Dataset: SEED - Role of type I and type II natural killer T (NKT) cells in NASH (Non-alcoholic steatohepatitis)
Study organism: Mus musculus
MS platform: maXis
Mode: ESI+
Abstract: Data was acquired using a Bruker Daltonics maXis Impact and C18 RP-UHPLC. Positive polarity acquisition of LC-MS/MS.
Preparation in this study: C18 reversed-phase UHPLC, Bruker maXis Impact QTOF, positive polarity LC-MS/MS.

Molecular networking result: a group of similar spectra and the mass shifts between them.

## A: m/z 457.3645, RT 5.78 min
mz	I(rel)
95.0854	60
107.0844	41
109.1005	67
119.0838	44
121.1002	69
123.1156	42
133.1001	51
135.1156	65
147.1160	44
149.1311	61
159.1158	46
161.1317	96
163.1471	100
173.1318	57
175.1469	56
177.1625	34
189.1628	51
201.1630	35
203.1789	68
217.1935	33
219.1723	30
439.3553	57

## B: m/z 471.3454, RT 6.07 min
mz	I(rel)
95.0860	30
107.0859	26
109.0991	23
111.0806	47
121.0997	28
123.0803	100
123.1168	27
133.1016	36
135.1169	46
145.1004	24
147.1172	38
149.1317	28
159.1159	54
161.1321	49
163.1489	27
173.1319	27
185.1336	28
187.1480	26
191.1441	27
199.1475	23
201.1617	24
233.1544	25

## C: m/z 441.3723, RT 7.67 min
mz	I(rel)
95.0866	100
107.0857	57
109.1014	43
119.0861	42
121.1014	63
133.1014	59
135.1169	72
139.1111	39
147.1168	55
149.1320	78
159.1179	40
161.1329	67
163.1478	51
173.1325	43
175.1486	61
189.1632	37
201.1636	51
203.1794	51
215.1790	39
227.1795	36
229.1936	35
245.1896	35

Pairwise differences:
A vs C: delta m/z 15.9922, +O
B vs A: delta m/z 13.9809, +O -H2

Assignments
C: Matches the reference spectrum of Soyaspongenol C. Formula C30H48O2, ion [M+H]+, structure CC1(C)C=CC2(C)CCC3(C)C(=CCC4C5(C)CCC(O)C(C)(CO)C5CCC43C)C2C1.
A: C30H49O3+; most likely C30H48O3 as [M+H]+. No structure assigned. Class: Prenol lipids.
B: Composition C30H47O4+; not identified further.
